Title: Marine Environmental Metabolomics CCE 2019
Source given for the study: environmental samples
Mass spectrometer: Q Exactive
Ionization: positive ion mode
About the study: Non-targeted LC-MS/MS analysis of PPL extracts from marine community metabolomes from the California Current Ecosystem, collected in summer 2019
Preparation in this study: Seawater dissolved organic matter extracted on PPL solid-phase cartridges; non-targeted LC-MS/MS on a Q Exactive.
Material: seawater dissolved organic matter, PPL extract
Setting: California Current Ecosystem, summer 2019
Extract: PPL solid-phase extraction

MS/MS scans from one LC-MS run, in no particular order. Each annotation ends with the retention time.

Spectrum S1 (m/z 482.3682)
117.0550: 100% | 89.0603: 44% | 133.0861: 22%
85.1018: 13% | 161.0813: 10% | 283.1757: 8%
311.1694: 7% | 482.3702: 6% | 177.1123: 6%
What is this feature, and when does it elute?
Ion C24H52NO8+, likely [M+NH4]+ of C24H48O8; structure open. Class: Carboxylic acids and derivatives. Elutes at 10.92 min.
Peak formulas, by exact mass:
  85.1018 C6H13+
  89.0603 C4H9O2+
  117.0550 C5H9O3+
  133.0861 C6H13O3+
  161.0813 C7H13O4+
  177.1123 C8H17O4+
  283.1757 C12H27O7+
  482.3702 C24H52NO8+ (precursor)
Candidates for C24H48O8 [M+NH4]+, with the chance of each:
  CCCCCCCCCCCOCCOCCOCCOCCOCCOCC(=O)OC (in silico), p=17%
  none of these, p=83%

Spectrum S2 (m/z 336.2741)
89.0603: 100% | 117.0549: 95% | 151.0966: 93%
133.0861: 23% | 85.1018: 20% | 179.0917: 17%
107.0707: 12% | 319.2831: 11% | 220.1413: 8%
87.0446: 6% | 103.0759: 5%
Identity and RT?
Ion C17H38NO5+, likely [M+NH4]+ of C17H34O5; structure open. Elutes at 10.80 min.
Peak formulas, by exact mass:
  85.1018 C6H13+
  87.0446 C4H7O2+
  103.0759 C5H11O2+
  107.0707 C4H11O3+
  117.0549 C5H9O3+
  151.0966 C6H15O4+
  179.0917 C7H15O5+
Candidates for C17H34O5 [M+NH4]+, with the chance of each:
  methyl 2-[2-(2-decoxyethoxy)ethoxy]acetate, CCCCCCCCCCOCCOCCOCC(=O)OC, p=22%
  none of these, p=78%

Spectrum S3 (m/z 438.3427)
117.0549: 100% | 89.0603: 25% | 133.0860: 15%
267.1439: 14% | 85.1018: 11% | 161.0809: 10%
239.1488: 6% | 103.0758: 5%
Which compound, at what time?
Ion C22H48NO7+, likely [M+NH4]+ of C22H44O7; structure open. Elutes at 10.94 min.
Peak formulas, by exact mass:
  85.1018 C6H13+
  89.0603 C4H9O2+
  103.0758 C5H11O2+
  117.0549 C5H9O3+
  133.0860 C6H13O3+
  161.0809 C7H13O4+
  239.1488 C10H23O6+
  267.1439 C11H23O7+
Candidates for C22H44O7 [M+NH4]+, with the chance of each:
  CCCCCCCCCCCOCCOCCOCCOCCOCC(=O)OC (in silico), p=17%
  none of these, p=83%

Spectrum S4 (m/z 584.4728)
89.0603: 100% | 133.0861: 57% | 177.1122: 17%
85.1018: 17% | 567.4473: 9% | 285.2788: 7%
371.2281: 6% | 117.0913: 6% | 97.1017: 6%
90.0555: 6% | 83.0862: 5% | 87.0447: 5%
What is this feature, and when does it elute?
Composition C30H66NO9+; not identified further. Elutes at 11.27 min.
Peak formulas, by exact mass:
  83.0862 C6H11+
  85.1018 C6H13+
  87.0447 C4H7O2+
  89.0603 C4H9O2+
  97.1017 C7H13+
  117.0913 C6H13O2+
  133.0861 C6H13O3+
  177.1122 C8H17O4+
  285.2788 C18H37O2+
  371.2281 C16H35O9+
  567.4473 C30H63O9+ (loss of NH3)

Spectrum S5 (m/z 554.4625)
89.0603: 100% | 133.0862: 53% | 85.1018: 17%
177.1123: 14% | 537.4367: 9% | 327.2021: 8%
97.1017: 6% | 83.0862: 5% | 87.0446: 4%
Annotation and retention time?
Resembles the [M+NH4]+ spectrum of Polidocanol (CCCCCCCCCCCCOCCOCCOCCOCCOCCOCCOCCOCCOCCO, m/z 600.4681); the precursor differs by -CH2O2. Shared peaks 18, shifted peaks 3. Likely C29H60O8, observed as [M+NH4]+. Treat the relationship as a lead only. Elutes at 11.52 min.
Peak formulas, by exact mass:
  83.0862 C6H11+
  85.1018 C6H13+
  87.0446 C4H7O2+
  97.1017 C7H13+
  327.2021 C14H31O8+
  537.4367 C29H61O8+ (loss of NH3)

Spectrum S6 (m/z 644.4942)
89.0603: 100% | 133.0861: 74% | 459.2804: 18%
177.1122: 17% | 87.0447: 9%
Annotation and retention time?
Ion C32H70NO11+, likely [M+NH4]+ of C32H66O11; structure open. Elutes at 10.54 min.
Peak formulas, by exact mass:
  87.0447 C4H7O2+
  89.0603 C4H9O2+
  133.0861 C6H13O3+
  177.1122 C8H17O4+
  459.2804 C20H43O11+
Candidates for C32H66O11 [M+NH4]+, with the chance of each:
  CCCCCCCCCCCCOCCOCCOCCOCCOCCOCCOCCOCCOCCOCCO, p=37%
  CC(C)CC(C)CC(CC(C)C)OCCOCCOCCOCCOCCOCCOCCOCCOCCOCCO, p=6%
  CCCCCCCCCCC(C)OCCOCCOCCOCCOCCOCCOCCOCCOCCOCCO (in silico), p=4%
  none of these, p=53%

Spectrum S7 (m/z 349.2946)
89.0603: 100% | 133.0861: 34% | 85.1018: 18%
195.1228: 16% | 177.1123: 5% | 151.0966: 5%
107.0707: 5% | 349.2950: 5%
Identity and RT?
Composition C19H41O5+; not identified further. Class: Organooxygen compounds. Elutes at 10.62 min.
Peak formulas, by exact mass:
  85.1018 C6H13+
  107.0707 C4H11O3+
  151.0966 C6H15O4+
  195.1228 C8H19O5+
  349.2950 C19H41O5+ (precursor)

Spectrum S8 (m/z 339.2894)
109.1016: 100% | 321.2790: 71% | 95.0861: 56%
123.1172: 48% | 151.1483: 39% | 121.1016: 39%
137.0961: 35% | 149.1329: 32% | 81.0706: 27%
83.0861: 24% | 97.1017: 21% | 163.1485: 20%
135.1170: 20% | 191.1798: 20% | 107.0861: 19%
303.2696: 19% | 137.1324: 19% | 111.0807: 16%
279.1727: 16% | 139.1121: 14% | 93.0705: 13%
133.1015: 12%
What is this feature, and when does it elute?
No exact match. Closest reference: FA 20:2 ([M+H]+ 309.2788), shifted by +30.0106 (+CH2O). (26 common, 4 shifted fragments) Likely C21H38O3, observed as [M+H]+. Treat the relationship as a lead only. Elutes at 10.76 min.
Peak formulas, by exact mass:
  81.0706 C6H9+
  83.0861 C6H11+
  93.0705 C7H9+
  95.0861 C7H11+
  97.1017 C7H13+
  107.0861 C8H11+
  109.1016 C8H13+
  111.0807 C7H11O+
  121.1016 C9H13+
  123.1172 C9H15+
  133.1015 C10H13+
  135.1170 C10H15+
  137.0961 C9H13O+
  137.1324 C10H17+
  139.1121 C9H15O+
  149.1329 C11H17+
  151.1483 C11H19+
  163.1485 C12H19+
  191.1798 C14H23+
  303.2696 C21H35O+ (loss of 2 H2O)
  321.2790 C21H37O2+ (loss of H2O)

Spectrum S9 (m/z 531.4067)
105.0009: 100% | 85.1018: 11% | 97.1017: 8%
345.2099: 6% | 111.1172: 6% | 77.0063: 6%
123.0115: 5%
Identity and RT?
Ion C30H59O5S+, likely [M+H]+ of C30H58O5S; structure open. Class: Carboxylic acids and derivatives. Elutes at 11.06 min.
Peak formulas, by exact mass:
  77.0063 C2H5OS+
  85.1018 C6H13+
  97.1017 C7H13+
  105.0009 C3H5O2S+
  111.1172 C8H15+
  123.0115 C3H7O3S+
  345.2099 C18H33O4S+
Candidates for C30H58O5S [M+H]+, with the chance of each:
  Didodecyl 3,3'-sulphinylbispropionate, CCCCCCCCCCCCOC(=O)CC[S+]([O-])CCC(=O)OCCCCCCCCCCCC, p=44%
  CCCCCCCCCCCCOC(=O)CCSCCC(=O)OCCCCCCC(O)CCCCC, p=4%
  CCCCCCCCCCCCOC(=O)CCSCC(O)C(=O)OCCCCCCCCCCCC, p=3%
  CCCCCCCCCCCCOC(=O)CCSCCC(=O)OCCCCCCCCCCCCO (in silico), p=3%
  none of these, p=46%

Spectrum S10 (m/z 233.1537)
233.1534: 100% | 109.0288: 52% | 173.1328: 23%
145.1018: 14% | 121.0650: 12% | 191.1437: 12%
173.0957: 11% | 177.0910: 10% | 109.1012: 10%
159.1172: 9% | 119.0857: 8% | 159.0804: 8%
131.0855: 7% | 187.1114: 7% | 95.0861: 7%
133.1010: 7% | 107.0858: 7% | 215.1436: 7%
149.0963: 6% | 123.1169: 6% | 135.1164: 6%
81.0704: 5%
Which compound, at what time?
Composition C15H21O2+; not identified further. Elutes at 10.49 min.
Peak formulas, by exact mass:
  81.0704 C6H9+
  95.0861 C7H11+
  107.0858 C8H11+
  109.0288 C6H5O2+
  109.1012 C8H13+
  119.0857 C9H11+
  121.0650 C8H9O+
  123.1169 C9H15+
  131.0855 C10H11+
  133.1010 C10H13+
  135.1164 C10H15+ (loss of C5H6O2)
  145.1018 C11H13+ (loss of C4H8O2)
  149.0963 C10H13O+ (loss of C5H8O)
  159.0804 C11H11O+ (loss of C4H10O)
  159.1172 C12H15+ (loss of C3H6O2)
  173.0957 C12H13O+ (loss of C3H8O)
  173.1328 C13H17+ (loss of C2H4O2)
  177.0910 C11H13O2+ (loss of C4H8)
  191.1437 C13H19O+ (loss of C2H2O)
  215.1436 C15H19O+ (loss of H2O)
  233.1534 C15H21O2+ (precursor)

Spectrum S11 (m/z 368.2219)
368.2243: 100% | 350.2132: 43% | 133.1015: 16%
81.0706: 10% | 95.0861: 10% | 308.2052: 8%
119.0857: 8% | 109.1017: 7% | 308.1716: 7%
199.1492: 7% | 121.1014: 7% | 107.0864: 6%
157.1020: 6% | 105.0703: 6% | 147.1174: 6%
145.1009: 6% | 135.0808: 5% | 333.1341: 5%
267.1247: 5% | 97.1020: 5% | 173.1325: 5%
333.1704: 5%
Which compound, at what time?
Composition C23H30NO3+; not identified further. Elutes at 10.74 min.
Peak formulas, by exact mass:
  81.0706 C6H9+
  95.0861 C7H11+
  97.1020 C7H13+
  105.0703 C8H9+
  107.0864 C8H11+
  109.1017 C8H13+
  119.0857 C9H11+
  121.1014 C9H13+
  133.1015 C10H13+
  135.0808 C9H11O+
  145.1009 C11H13+
  147.1174 C11H15+
  157.1020 C12H13+
  173.1325 C13H17+
  199.1492 C15H19+
  350.2132 C23H28NO2+ (loss of H2O)
  368.2243 C23H30NO3+ (precursor)

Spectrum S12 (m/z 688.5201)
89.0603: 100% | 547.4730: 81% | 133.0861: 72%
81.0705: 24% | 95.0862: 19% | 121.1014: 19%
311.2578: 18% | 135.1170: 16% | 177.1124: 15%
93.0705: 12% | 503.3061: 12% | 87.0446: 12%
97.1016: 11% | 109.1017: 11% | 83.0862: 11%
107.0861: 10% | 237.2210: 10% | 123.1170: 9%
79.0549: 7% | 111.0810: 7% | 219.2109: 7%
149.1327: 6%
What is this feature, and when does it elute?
Ion C34H74NO12+, likely [M+NH4]+ of C34H70O12; structure open. Elutes at 10.53 min.
Peak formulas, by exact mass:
  79.0549 C6H7+
  81.0705 C6H9+
  83.0862 C6H11+
  87.0446 C4H7O2+
  89.0603 C4H9O2+
  93.0705 C7H9+
  95.0862 C7H11+
  97.1016 C7H13+
  107.0861 C8H11+
  109.1017 C8H13+
  111.0810 C7H11O+
  121.1014 C9H13+
  123.1170 C9H15+
  133.0861 C6H13O3+
  135.1170 C10H15+
  149.1327 C11H17+
  177.1124 C8H17O4+
  219.2109 C16H27+
  503.3061 C22H47O12+
Candidates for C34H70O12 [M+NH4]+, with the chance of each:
  CCCCCCCCCCCCOCCOCCOCCOCCOCCOCCOCCOCCOCCOCCOCCO, p=50%
  none of these, p=50%

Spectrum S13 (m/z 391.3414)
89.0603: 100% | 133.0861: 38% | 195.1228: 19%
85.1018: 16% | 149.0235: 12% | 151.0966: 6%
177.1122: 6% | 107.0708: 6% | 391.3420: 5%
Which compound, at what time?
Composition C22H47O5+; not identified further. Class: Organooxygen compounds. Elutes at 11.31 min.
Peak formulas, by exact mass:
  85.1018 C6H13+
  107.0708 C4H11O3+
  151.0966 C6H15O4+
  195.1228 C8H19O5+
  391.3420 C22H47O5+ (precursor)

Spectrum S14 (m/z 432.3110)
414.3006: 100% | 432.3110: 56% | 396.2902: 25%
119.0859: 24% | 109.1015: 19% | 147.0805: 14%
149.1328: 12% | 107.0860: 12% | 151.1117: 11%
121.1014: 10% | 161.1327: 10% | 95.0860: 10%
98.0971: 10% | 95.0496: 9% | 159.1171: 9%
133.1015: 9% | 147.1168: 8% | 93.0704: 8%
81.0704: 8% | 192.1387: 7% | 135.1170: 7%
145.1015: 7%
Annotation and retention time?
Composition C26H42NO4+; not identified further. Elutes at 11.39 min.
Peak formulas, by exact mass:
  81.0704 C6H9+
  93.0704 C7H9+
  95.0496 C6H7O+
  95.0860 C7H11+
  98.0971 C6H12N+
  107.0860 C8H11+
  109.1015 C8H13+
  119.0859 C9H11+
  121.1014 C9H13+
  133.1015 C10H13+
  135.1170 C10H15+
  145.1015 C11H13+
  147.0805 C10H11O+
  147.1168 C11H15+
  149.1328 C11H17+
  151.1117 C10H15O+
  159.1171 C12H15+
  161.1327 C12H17+
  192.1387 C12H18NO+
  396.2902 C26H38NO2+ (loss of 2 H2O)
  414.3006 C26H40NO3+ (loss of H2O)
  432.3110 C26H42NO4+ (precursor)

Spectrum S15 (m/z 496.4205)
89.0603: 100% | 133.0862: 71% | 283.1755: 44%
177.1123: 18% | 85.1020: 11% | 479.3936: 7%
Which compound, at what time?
Ion C26H58NO7+, likely [M+NH4]+ of C26H54O7; structure open. Elutes at 11.25 min.
Peak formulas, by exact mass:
  85.1020 C6H13+
  283.1755 C12H27O7+
Candidates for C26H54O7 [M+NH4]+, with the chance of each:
  3,6,9,12,15,18-Hexaoxadotriacontan-1-ol, CCCCCCCCCCCCCCOCCOCCOCCOCCOCCOCCO, p=30%
  CCCCCCCCCCCCC(C)OCCOCCOCCOCCOCCOCCO (in silico), p=7%
  none of these, p=63%

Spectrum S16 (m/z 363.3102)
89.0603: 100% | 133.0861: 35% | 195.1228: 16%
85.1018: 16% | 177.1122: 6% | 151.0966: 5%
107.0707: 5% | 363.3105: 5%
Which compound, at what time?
Composition C20H43O5+; not identified further. Elutes at 10.87 min.
Peak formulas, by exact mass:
  85.1018 C6H13+
  107.0707 C4H11O3+
  151.0966 C6H15O4+
  195.1228 C8H19O5+
  363.3105 C20H43O5+ (precursor)

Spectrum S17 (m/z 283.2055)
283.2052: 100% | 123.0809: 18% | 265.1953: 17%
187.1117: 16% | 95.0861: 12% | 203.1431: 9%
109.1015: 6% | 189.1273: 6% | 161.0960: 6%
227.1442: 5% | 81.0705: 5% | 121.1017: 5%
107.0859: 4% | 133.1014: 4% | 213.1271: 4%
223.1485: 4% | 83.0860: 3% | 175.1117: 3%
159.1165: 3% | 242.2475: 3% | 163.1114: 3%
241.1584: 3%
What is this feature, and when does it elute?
Composition C20H27O+; not identified further. Elutes at 10.96 min.
Peak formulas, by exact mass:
  81.0705 C6H9+
  83.0860 C6H11+
  95.0861 C7H11+
  107.0859 C8H11+
  109.1015 C8H13+
  121.1017 C9H13+
  123.0809 C8H11O+
  133.1014 C10H13+
  159.1165 C12H15+
  161.0960 C11H13O+
  163.1114 C11H15O+
  175.1117 C12H15O+
  187.1117 C13H15O+ (loss of C7H12)
  189.1273 C13H17O+ (loss of C7H10)
  203.1431 C14H19O+ (loss of C6H8)
  223.1485 C17H19+ (loss of C3H8O)
  227.1442 C16H19O+ (loss of C4H8)
  265.1953 C20H25+ (loss of H2O)
  283.2052 C20H27O+ (precursor)

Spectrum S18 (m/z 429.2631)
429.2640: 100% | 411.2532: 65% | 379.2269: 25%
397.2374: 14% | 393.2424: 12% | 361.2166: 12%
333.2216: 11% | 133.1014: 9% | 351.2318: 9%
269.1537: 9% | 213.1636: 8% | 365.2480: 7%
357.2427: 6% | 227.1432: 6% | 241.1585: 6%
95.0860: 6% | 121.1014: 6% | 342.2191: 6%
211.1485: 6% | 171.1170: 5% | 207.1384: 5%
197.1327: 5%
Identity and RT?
Composition C26H37O5+; not identified further. Elutes at 10.91 min.
Peak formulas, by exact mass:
  95.0860 C7H11+
  121.1014 C9H13+
  133.1014 C10H13+
  171.1170 C13H15+
  197.1327 C15H17+
  207.1384 C13H19O2+
  211.1485 C16H19+
  213.1636 C16H21+
  227.1432 C16H19O+
  269.1537 C18H21O2+
  333.2216 C24H29O+ (loss of C2H8O4)
  351.2318 C24H31O2+ (loss of C2H6O3)
  357.2427 C23H33O3+ (loss of C3H4O2)
  361.2166 C25H29O2+ (loss of CH8O3)
  365.2480 C25H33O2+ (loss of CH2O2 + H2O)
  379.2269 C25H31O3+ (loss of CH6O2)
  393.2424 C26H33O3+ (loss of 2 H2O)
  397.2374 C25H33O4+ (loss of CH4O)
  411.2532 C26H35O4+ (loss of H2O)
  429.2640 C26H37O5+ (precursor)

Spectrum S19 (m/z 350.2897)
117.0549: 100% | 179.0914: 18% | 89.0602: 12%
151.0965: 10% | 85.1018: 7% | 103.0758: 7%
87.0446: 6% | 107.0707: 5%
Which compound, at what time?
Ion C18H40NO5+, likely [M+NH4]+ of C18H36O5; structure open. Elutes at 10.98 min.
Peak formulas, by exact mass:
  85.1018 C6H13+
  87.0446 C4H7O2+
  103.0758 C5H11O2+
  107.0707 C4H11O3+
  117.0549 C5H9O3+
  151.0965 C6H15O4+
  179.0914 C7H15O5+
Candidates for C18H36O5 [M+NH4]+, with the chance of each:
  CCCCCCCCCCCOCCOCCOCC(=O)OC (in silico), p=8%
  CCCCCCCCCCCOCCOCCOCCOC=O (in silico), p=4%
  none of these, p=88%

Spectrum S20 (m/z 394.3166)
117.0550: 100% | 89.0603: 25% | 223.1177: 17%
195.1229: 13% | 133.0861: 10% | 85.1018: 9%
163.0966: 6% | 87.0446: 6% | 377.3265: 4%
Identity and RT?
Ion C20H44NO6+, likely [M+NH4]+ of C20H40O6; structure open. Elutes at 10.94 min.
Peak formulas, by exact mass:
  85.1018 C6H13+
  87.0446 C4H7O2+
  89.0603 C4H9O2+
  117.0550 C5H9O3+
  133.0861 C6H13O3+
  163.0966 C7H15O4+
  195.1229 C8H19O5+
  223.1177 C9H19O6+
Candidates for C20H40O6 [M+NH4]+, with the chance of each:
  CCCCCCCCCCCOCCOCCOCCOCC(=O)OC (in silico), p=12%
  none of these, p=88%

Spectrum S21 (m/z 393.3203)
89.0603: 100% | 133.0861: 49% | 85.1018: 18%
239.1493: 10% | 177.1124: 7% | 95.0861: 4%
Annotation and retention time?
Ion C21H45O6+, likely [M+H]+ of C21H44O6; structure open. Elutes at 10.63 min.
Peak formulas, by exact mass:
  85.1018 C6H13+
  95.0861 C7H11+
  239.1493 C10H23O6+
Candidates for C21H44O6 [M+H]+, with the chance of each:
  2-[2-[2-[2-(2-undecoxyethoxy)ethoxy]ethoxy]ethoxy]ethanol, CCCCCCCCCCCOCCOCCOCCOCCOCCO, p=51%
  CCCCCCCCC(C)COCCOCCOCCOCCOCCO, p=4%
  CCCCCCCC(C)CCOCCOCCOCCOCCOCCO, p=3%
  CCCCCCC(C)CCCOCCOCCOCCOCCOCCO, p=3%
  none of these, p=39%

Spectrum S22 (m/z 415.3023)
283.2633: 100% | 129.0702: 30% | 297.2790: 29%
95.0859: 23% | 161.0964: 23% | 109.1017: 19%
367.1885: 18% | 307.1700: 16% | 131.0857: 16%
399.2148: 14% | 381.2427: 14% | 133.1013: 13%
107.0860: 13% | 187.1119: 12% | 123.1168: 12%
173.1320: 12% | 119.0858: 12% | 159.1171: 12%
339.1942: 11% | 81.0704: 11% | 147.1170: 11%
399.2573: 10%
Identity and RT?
Ion C21H44NaO6+, likely [M+Na]+ of C21H44O6; structure open. Another ion of the same compound would help confirm this. Elutes at 10.65 min.
Peak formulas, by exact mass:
  81.0704 C6H9+
  95.0859 C7H11+
  107.0860 C8H11+
  109.1017 C8H13+
  119.0858 C9H11+
  123.1168 C9H15+
  129.0702 C10H9+
  131.0857 C10H11+
  133.1013 C10H13+
  147.1170 C11H15+
  159.1171 C12H15+
  161.0964 C11H13O+
  283.2633 C18H35O2+
  297.2790 C19H37O2+

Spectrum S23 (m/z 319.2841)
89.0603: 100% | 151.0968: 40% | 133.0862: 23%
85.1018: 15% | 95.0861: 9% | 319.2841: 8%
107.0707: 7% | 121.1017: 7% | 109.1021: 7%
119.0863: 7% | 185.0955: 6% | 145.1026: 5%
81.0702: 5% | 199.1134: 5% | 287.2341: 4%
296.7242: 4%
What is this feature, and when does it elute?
Composition C18H39O4+; not identified further. Elutes at 11.23 min.
Peak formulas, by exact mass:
  81.0702 C6H9+
  85.1018 C6H13+
  95.0861 C7H11+
  107.0707 C4H11O3+
  109.1021 C8H13+
  119.0863 C9H11+
  121.1017 C9H13+
  151.0968 C6H15O4+
  319.2841 C18H39O4+ (precursor)

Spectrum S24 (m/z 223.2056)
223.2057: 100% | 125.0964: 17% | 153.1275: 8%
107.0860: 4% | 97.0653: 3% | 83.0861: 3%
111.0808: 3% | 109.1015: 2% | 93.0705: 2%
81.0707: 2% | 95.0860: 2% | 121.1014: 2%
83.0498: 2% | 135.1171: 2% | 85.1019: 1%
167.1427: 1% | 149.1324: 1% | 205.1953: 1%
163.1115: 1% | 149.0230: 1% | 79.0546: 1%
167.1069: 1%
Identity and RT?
Ion C15H27O+, likely [M+H]+ of C15H26O; structure open. Elutes at 10.84 min.
Peak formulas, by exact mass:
  79.0546 C6H7+
  81.0707 C6H9+
  83.0498 C5H7O+
  83.0861 C6H11+
  85.1019 C6H13+
  93.0705 C7H9+
  95.0860 C7H11+
  97.0653 C6H9O+
  107.0860 C8H11+
  109.1015 C8H13+
  111.0808 C7H11O+
  121.1014 C9H13+
  125.0964 C8H13O+ (loss of C7H14)
  135.1171 C10H15+ (loss of C5H12O)
  149.1324 C11H17+ (loss of C4H10O)
  153.1275 C10H17O+ (loss of C5H10)
  167.1427 C11H19O+ (loss of C4H8)
  205.1953 C15H25+ (loss of H2O)
  223.2057 C15H27O+ (precursor)
Candidates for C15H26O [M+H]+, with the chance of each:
  3-heptyl-5,5-dimethylcyclohex-2-en-1-one, CCCCCCCC1=CC(=O)CC(C)(C)C1, p=43%
  none of these, p=57%

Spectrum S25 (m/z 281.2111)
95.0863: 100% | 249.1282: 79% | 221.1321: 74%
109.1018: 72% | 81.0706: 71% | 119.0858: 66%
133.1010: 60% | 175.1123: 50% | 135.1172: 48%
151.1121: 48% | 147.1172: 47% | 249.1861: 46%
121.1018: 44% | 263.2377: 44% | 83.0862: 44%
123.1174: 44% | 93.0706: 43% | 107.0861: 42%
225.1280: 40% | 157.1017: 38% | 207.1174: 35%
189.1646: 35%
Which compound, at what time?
Composition C17H29O3+; not identified further. Elutes at 10.73 min.
Peak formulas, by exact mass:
  81.0706 C6H9+
  83.0862 C6H11+
  93.0706 C7H9+
  95.0863 C7H11+
  107.0861 C8H11+
  109.1018 C8H13+
  119.0858 C9H11+
  121.1018 C9H13+
  123.1174 C9H15+
  133.1010 C10H13+
  135.1172 C10H15+
  147.1172 C11H15+
  151.1121 C10H15O+
  189.1646 C14H21+ (loss of C3H8O3)
  249.1861 C16H25O2+ (loss of CH4O)
